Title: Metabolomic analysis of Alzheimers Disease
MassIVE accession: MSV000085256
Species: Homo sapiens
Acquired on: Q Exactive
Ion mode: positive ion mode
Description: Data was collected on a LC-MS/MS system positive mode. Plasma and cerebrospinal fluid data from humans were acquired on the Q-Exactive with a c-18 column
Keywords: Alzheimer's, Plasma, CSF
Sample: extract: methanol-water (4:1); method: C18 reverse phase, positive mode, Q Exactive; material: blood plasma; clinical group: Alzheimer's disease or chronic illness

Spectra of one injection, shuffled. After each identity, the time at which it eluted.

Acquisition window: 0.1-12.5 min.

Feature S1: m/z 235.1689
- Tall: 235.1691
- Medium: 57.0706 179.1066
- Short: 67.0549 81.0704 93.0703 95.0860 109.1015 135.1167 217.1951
Ion C15H23O2+, likely [M+H]+ of C15H22O2; structure open. RT = 6.3 min.
Candidates for C15H22O2 [M+H]+, with the chance of each: 3,5-Ditert-butyl-4-hydroxybenzaldehyde, CC(C)(C)c1cc(C=O)cc(C(C)(C)C)c1O, p=0.22; 3,5-Di-tert-butylsalicylaldehyde, CC(C)(C)c1cc(C=O)c(O)c(C(C)(C)C)c1, p=0.13; 3,5-Di-tert-butylbenzoic acid, CC(C)(C)c1cc(C(=O)O)cc(C(C)(C)C)c1, p=0.04; not listed, p=0.61
Annotated peaks: 57.0706: C4H9+; 67.0549: C5H7+; 81.0704: C6H9+; 93.0703: C7H9+; 95.0860: C7H11+; 109.1015: C8H13+; 135.1167: C10H15+; 179.1066: C11H15O2+; 235.1691: C15H23O2+ precursor

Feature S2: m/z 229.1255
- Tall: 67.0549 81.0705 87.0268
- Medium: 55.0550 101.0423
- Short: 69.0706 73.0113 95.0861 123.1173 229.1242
Ion formula C12H21O2S+; adduct and structure open. RT = 4.4 min.
Annotated peaks: 55.0550: C4H7+; 67.0549: C5H7+; 69.0706: C5H9+; 73.0113: C3H5S+; 81.0705: C6H9+; 87.0268: C4H7S+; 95.0861: C7H11+; 101.0423: C5H9S+; 123.1173: C9H15+; 229.1242: C12H21O2S+ precursor

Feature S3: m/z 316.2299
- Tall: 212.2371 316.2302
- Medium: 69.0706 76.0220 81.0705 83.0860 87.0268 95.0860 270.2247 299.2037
Ion C17H34NO2S+, likely [M+H]+ of C17H33NO2S; structure open. Class: Carboxylic acids and derivatives. RT = 6.2 min.
Candidates for C17H33NO2S [M+H]+, with the chance of each: 2-tridecyl-1,3-thiazolidine-4-carboxylic acid, CCCCCCCCCCCCCC1NC(C(=O)O)CS1, p=0.42; not listed, p=0.58
Annotated peaks: 69.0706: C5H9+; 76.0220: C2H6NS+; 81.0705: C6H9+; 83.0860: C6H11+; 87.0268: C4H7S+; 95.0860: C7H11+; 212.2371: C14H30N+; 270.2247: C16H32NS+; 299.2037: C17H31O2S+; 316.2302: C17H34NO2S+ precursor

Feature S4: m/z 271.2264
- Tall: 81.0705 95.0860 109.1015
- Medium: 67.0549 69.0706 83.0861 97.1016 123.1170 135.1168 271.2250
Ion C16H31O3+, likely [M+H]+ of C16H30O3; structure open. Class: Fatty Acyls. RT = 6.3 min.
Annotated peaks: 67.0549: C5H7+; 69.0706: C5H9+; 81.0705: C6H9+; 83.0861: C6H11+; 95.0860: C7H11+; 97.1016: C7H13+; 109.1015: C8H13+; 123.1170: C9H15+; 135.1168: C10H15+; 271.2250: C16H31O3+ precursor

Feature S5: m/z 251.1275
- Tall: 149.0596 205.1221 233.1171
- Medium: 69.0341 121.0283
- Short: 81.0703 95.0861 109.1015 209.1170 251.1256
Ion C14H19O4+, likely [M+H]+ of C14H18O4; structure open. Class: Organooxygen compounds. RT = 4.6 min.
Candidates for C14H18O4 [M+H]+, with the chance of each: 5-(4-ethoxyphenyl)-3-methyl-5-oxopentanoic acid, CCOc1ccc(C(=O)CC(C)CC(=O)O)cc1, p=0.22; 6-(4-ethoxyphenyl)-6-oxohexanoic acid, CCOc1ccc(C(=O)CCCCC(=O)O)cc1, p=0.17; not listed, p=0.61
Annotated peaks: 69.0341: C4H5O+; 121.0283: C7H5O2+; 149.0596: C9H9O2+; 205.1221: C13H17O2+; 233.1171: C14H17O3+; 251.1256: C14H19O4+ precursor

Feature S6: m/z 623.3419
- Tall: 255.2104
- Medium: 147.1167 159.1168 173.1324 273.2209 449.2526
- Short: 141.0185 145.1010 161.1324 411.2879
Ion C33H51O11+, likely [M+H]+ of C33H50O11; structure open. Class: Steroids and steroid derivatives. RT = 5.4 min.
Candidates for C33H50O11 [M+H]+, with the chance of each: CC1C2C(CC3C4CCC5CC(OC6OC(C(=O)O)C(O)C(O)C6O)CCC5(C)C4CCC32C)OC12CCC(C(=O)O)CO2 (in silico), p=0.14; not listed, p=0.86
Annotated peaks: 141.0185: C6H5O4+; 145.1010: C11H13+; 147.1167: C11H15+; 159.1168: C12H15+; 161.1324: C12H17+; 173.1324: C13H17+; 255.2104: C19H27+; 273.2209: C19H29O+

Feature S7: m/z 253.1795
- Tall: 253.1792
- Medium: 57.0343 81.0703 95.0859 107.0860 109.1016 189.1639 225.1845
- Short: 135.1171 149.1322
Ion formula C15H25O3+; adduct and structure open. RT = 4.9 min.
Annotated peaks: 57.0343: C3H5O+; 81.0703: C6H9+; 95.0859: C7H11+; 107.0860: C8H11+; 109.1016: C8H13+; 135.1171: C10H15+; 149.1322: C11H17+; 189.1639: C14H21+; 225.1845: C14H25O2+; 253.1792: C15H25O3+ precursor

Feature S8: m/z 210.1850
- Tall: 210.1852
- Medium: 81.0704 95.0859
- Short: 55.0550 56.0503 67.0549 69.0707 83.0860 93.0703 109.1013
Ion formula C13H24NO+; adduct and structure open. RT = 3.7 min.
Candidates for C13H25NO2 [M+H-H2O]+, with the chance of each: 13-aminotridec-8-enoic acid, NCCCCC=CCCCCCCC(=O)O, p=0.10; not listed, p=0.90
Annotated peaks: 55.0550: C4H7+; 56.0503: C3H6N+; 67.0549: C5H7+; 69.0707: C5H9+; 81.0704: C6H9+; 83.0860: C6H11+; 93.0703: C7H9+; 95.0859: C7H11+; 109.1013: C8H13+; 210.1852: C13H24NO+ precursor

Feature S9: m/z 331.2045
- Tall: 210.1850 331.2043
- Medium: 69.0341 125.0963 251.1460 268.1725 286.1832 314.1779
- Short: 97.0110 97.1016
Ion formula C16H31N2O3S+; adduct and structure open. Class: Carboxylic acids and derivatives. RT = 3.8 min.
Annotated peaks: 69.0341: C4H5O+; 97.0110: C5H5S+; 97.1016: C7H13+; 125.0963: C8H13O+; 210.1850: C13H24NO+; 251.1460: C15H23OS+; 268.1725: C15H26NOS+; 286.1832: C15H28NO2S+; 314.1779: C16H28NO3S+; 331.2043: C16H31N2O3S+ precursor

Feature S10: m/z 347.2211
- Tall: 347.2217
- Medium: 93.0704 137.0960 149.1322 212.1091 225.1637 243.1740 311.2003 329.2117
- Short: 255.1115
Ion formula C21H31O4+; adduct and structure open. RT = 3.8 min.
Annotated peaks: 93.0704: C7H9+; 137.0960: C9H13O+; 149.1322: C11H17+; 225.1637: C17H21+; 243.1740: C17H23O+; 311.2003: C21H27O2+; 329.2117: C21H29O3+; 347.2217: C21H31O4+ precursor

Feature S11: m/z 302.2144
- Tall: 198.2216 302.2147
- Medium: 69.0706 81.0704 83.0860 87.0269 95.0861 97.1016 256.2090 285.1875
Ion C16H32NO2S+, likely [M+H]+ of C16H31NO2S; structure open. Class: Carboxylic acids and derivatives. RT = 5.9 min.
Candidates for C16H31NO2S [M+H]+, with the chance of each: 2-dodecyl-1,3-thiazolidine-4-carboxylic acid, CCCCCCCCCCCCC1NC(C(=O)O)CS1, p=0.44; CCCCCCCCCCC(C)C1NC(C(=O)O)CS1 (in silico), p=0.04; not listed, p=0.52
Annotated peaks: 69.0706: C5H9+; 81.0704: C6H9+; 83.0860: C6H11+; 87.0269: C4H7S+; 95.0861: C7H11+; 97.1016: C7H13+; 198.2216: C13H28N+; 256.2090: C15H30NS+; 302.2147: C16H32NO2S+ precursor

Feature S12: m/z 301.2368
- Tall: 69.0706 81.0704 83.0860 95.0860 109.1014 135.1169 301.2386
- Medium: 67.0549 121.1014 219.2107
Ion C17H33O4+, likely [M+H]+ of C17H32O4; structure open. Class: Fatty Acyls. RT = 6.3 min.
Candidates for C17H32O4 [M+H]+, with the chance of each: Heptadecanedioic acid, O=C(O)CCCCCCCCCCCCCCCC(=O)O, p=0.46; not listed, p=0.54
Annotated peaks: 67.0549: C5H7+; 69.0706: C5H9+; 81.0704: C6H9+; 83.0860: C6H11+; 95.0860: C7H11+; 109.1014: C8H13+; 121.1014: C9H13+; 135.1169: C10H15+; 219.2107: C16H27+; 301.2386: C17H33O4+ precursor

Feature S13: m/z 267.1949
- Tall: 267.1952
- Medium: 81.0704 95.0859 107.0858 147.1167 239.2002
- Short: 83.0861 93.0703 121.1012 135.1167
Ion formula C16H27O3+; adduct and structure open. RT = 5.0 min.
Annotated peaks: 81.0704: C6H9+; 83.0861: C6H11+; 93.0703: C7H9+; 95.0859: C7H11+; 107.0858: C8H11+; 121.1012: C9H13+; 135.1167: C10H15+; 147.1167: C11H15+; 239.2002: C15H27O2+; 267.1952: C16H27O3+ precursor

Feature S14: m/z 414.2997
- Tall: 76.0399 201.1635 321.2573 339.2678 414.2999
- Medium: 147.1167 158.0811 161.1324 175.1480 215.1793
Ion formula C26H40NO3+; adduct and structure open. Class: Steroids and steroid derivatives. RT = 5.0 min.
Annotated peaks: 76.0399: C2H6NO2+; 147.1167: C11H15+; 158.0811: C7H12NO3+; 161.1324: C12H17+; 175.1480: C13H19+; 201.1635: C15H21+; 215.1793: C16H23+; 321.2573: C24H33+; 339.2678: C24H35O+; 414.2999: C26H40NO3+ precursor

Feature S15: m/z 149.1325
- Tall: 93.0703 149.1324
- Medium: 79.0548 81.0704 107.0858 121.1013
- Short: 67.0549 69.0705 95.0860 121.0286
Ion formula C11H17+; adduct and structure open. May be an in-source fragment. RT = 4.6 min.
Annotated peaks: 67.0549: C5H7+; 69.0705: C5H9+; 79.0548: C6H7+; 81.0704: C6H9+; 93.0703: C7H9+; 95.0860: C7H11+; 107.0858: C8H11+; 121.1013: C9H13+; 149.1324: C11H17+ precursor

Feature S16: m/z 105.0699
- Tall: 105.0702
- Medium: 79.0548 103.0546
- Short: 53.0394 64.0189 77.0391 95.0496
Ion formula C8H9+; adduct and structure open. RT = 5.1 min.
Annotated peaks: 53.0394: C4H5+; 77.0391: C6H5+; 79.0548: C6H7+; 105.0702: C8H9+ precursor

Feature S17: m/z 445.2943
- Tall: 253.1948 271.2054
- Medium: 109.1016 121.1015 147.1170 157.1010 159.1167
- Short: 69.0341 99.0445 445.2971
Ion formula C27H41O5+; adduct and structure open. Class: Steroids and steroid derivatives. RT = 6.2 min.
Annotated peaks: 69.0341: C4H5O+; 99.0445: C5H7O2+; 109.1016: C8H13+; 121.1015: C9H13+; 147.1170: C11H15+; 157.1010: C12H13+; 159.1167: C12H15+; 253.1948: C19H25+; 271.2054: C19H27O+; 445.2971: C27H41O5+ precursor

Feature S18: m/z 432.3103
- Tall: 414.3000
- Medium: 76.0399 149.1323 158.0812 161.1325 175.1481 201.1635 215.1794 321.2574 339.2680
Putatively Glycoursodeoxycholic acid (C26H43NO5, [M+H-H2O]+): C12CCC3(C)C(C(C)CCC(=O)NCC(=O)O)CCC3C1C(O)CC1CC(O)CCC12C. Belongs to Lipids and lipid-like molecules / Steroids and steroid derivatives. RT = 5.0 min.
Annotated peaks: 76.0399: C2H6NO2+; 149.1323: C11H17+; 158.0812: C7H12NO3+ (*C(C)CCC(=O)NCC(=O)O); 161.1325: C12H17+; 175.1481: C13H19+; 201.1635: C15H21+; 215.1794: C16H23+; 321.2574: C24H33+; 339.2680: C24H35O+; 414.3000: C26H40NO3+

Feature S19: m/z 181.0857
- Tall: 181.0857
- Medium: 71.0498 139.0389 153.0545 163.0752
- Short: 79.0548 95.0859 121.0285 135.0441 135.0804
Ion C10H13O3+, likely [M+H]+ of C10H12O3; structure open. RT = 4.4 min.
Candidates for C10H12O3 [M+H]+, with the chance of each: 1-(2,4-Dihydroxyphenyl)-1-butanone, CCCC(=O)c1ccc(O)cc1O, p=0.07; 4-hydroxy-6-[(E)-pent-1-enyl]pyran-2-one, CCCC=Cc1cc(O)cc(=O)o1, p=0.05; not listed, p=0.88
Annotated peaks: 71.0498: C4H7O+; 79.0548: C6H7+; 95.0859: C7H11+; 121.0285: C7H5O2+; 135.0441: C8H7O2+; 135.0804: C9H11O+; 139.0389: C7H7O3+; 153.0545: C8H9O3+; 163.0752: C10H11O2+; 181.0857: C10H13O3+ precursor

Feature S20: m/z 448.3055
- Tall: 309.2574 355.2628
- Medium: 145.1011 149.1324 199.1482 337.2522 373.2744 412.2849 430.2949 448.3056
Ion formula C26H42NO5+; adduct and structure open. Class: Steroids and steroid derivatives. RT = 4.8 min.
Annotated peaks: 145.1011: C11H13+; 149.1324: C11H17+; 199.1482: C15H19+; 309.2574: C23H33+; 337.2522: C24H33O+; 355.2628: C24H35O2+; 373.2744: C24H37O3+; 412.2849: C26H38NO3+; 430.2949: C26H40NO4+; 448.3056: C26H42NO5+ precursor

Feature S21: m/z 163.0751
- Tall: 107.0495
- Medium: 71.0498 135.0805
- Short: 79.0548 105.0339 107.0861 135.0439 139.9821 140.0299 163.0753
Ion formula C10H11O2+; adduct and structure open. RT = 4.4 min.
Annotated peaks: 71.0498: C4H7O+; 105.0339: C7H5O+; 107.0495: C7H7O+; 135.0805: C9H11O+; 163.0753: C10H11O2+ precursor

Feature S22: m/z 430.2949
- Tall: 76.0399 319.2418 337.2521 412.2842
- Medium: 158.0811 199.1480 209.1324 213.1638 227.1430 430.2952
Ion formula C26H40NO4+; adduct and structure open. Class: Steroids and steroid derivatives. RT = 4.5 min.
Annotated peaks: 76.0399: C2H6NO2+; 158.0811: C7H12NO3+; 199.1480: C15H19+; 209.1324: C16H17+; 213.1638: C16H21+; 227.1430: C16H19O+; 319.2418: C24H31+; 337.2521: C24H33O+; 412.2842: C26H38NO3+; 430.2952: C26H40NO4+ precursor

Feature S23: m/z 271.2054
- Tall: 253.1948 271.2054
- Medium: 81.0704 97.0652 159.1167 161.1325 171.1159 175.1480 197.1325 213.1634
Ion formula C19H27O+; adduct and structure open. Class: Steroids and steroid derivatives. RT = 4.2 min.
Candidates, with the chance of each: Dehydroepiandrosterone, CC12CCC3C(CC=C4CC(O)CCC43C)C1CCC2=O as [M+H-H2O]+, p=0.30; CC12CCCC=C1CCC1C2=CCC2(C)C(=O)CCC12 as [M+H]+, p=0.07; CC12CCC3C(C(O)C=C4CCCCC43C)C1CCC2=O as [M+H-H2O]+, p=0.05; CC12CCC3C(CC=C4CCCC(O)C43C)C1CCC2=O as [M+H-H2O]+, p=0.04; CC12CCC3C(CC=C4CCC(O)CC43C)C1CCC2=O as [M+H-H2O]+, p=0.03; not listed, p=0.51
Annotated peaks: 81.0704: C6H9+; 97.0652: C6H9O+; 159.1167: C12H15+; 161.1325: C12H17+; 175.1480: C13H19+; 197.1325: C15H17+; 213.1634: C16H21+; 253.1948: C19H25+; 271.2054: C19H27O+ precursor

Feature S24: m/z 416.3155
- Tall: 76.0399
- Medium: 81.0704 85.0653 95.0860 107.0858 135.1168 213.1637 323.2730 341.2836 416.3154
[M+H-H2O]+ of Glycolithocholic acid (C26H43NO4); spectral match. CC(CCC(=O)NCC(=O)O)C1CCC2C3CCC4CC(O)CCC4(C)C3CCC12C A positional isomer or stereoisomer could give the same spectrum. Belongs to Steroids and steroid derivatives. RT = 4.9 min.
Annotated peaks: 76.0399: C2H6NO2+; 81.0704: C6H9+; 85.0653: C5H9O+; 95.0860: C7H11+; 107.0858: C8H11+; 135.1168: C10H15+; 213.1637: C16H21+; 323.2730: C24H35+; 341.2836: C24H37O+; 416.3154: C26H42NO3+ precursor

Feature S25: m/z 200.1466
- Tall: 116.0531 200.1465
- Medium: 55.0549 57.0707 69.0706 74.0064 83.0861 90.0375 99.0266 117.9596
Ion formula C11H22NS+; adduct and structure open. RT = 4.4 min.
Annotated peaks: 55.0549: C4H7+; 57.0707: C4H9+; 69.0706: C5H9+; 74.0064: C2H4NS+; 83.0861: C6H11+; 90.0375: C3H8NS+; 99.0266: C5H7S+; 116.0531: C5H10NS+; 200.1465: C11H22NS+ precursor

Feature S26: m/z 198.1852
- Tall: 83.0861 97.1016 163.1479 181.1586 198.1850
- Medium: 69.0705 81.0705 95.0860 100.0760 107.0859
Ion formula C12H24NO+; adduct and structure open. Class: Fatty Acyls. RT = 4.3 min.
Annotated peaks: 69.0705: C5H9+; 81.0705: C6H9+; 83.0861: C6H11+; 95.0860: C7H11+; 97.1016: C7H13+; 100.0760: C5H10NO+; 107.0859: C8H11+; 163.1479: C12H19+; 181.1586: C12H21O+; 198.1850: C12H24NO+ precursor

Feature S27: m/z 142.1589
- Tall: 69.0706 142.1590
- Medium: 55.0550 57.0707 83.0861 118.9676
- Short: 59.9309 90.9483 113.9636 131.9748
Ion formula C9H20N+; adduct and structure open. RT = 4.4 min.
Annotated peaks: 55.0550: C4H7+; 57.0707: C4H9+; 69.0706: C5H9+; 83.0861: C6H11+; 142.1590: C9H20N+ precursor

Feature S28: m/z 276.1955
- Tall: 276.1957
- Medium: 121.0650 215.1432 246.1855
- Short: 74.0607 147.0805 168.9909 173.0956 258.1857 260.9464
Ion formula C17H26NO2+; adduct and structure open. RT = 4.0 min.
Annotated peaks: 74.0607: C3H8NO+; 121.0650: C8H9O+; 147.0805: C10H11O+; 173.0956: C12H13O+; 215.1432: C15H19O+; 246.1855: C16H24NO+; 258.1857: C17H24NO+; 276.1957: C17H26NO2+ precursor

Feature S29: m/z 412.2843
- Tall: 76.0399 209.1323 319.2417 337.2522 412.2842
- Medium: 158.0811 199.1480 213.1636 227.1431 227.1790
Ion formula C26H38NO3+; adduct and structure open. Class: Steroids and steroid derivatives. May be an in-source fragment. RT = 4.5 min.
Annotated peaks: 76.0399: C2H6NO2+; 158.0811: C7H12NO3+; 199.1480: C15H19+; 209.1323: C16H17+; 213.1636: C16H21+; 227.1431: C16H19O+; 227.1790: C17H23+; 319.2417: C24H31+; 337.2522: C24H33O+; 412.2842: C26H38NO3+ precursor

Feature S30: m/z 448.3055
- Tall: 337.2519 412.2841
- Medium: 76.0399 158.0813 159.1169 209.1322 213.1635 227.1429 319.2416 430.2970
glycocholic acid, C26H43NO6, [M+H-H2O]+, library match (level 2). SMILES CC(CCC(=O)NCC(=O)O)C1CCC2C3C(O)CC4CC(O)CCC4(C)C3CC(O)C12C Stereochemistry is not determined. Compound class: Lipids and lipid-like molecules > Steroids and steroid derivatives. RT = 4.5 min.
Annotated peaks: 76.0399: C2H6NO2+; 158.0813: C7H12NO3+ (*C(C)CCC(=O)NCC(=O)O); 159.1169: C12H15+; 209.1322: C16H17+; 213.1635: C16H21+; 227.1429: C16H19O+; 319.2416: C24H31+; 412.2841: C26H38NO3+; 430.2970: C26H40NO4+
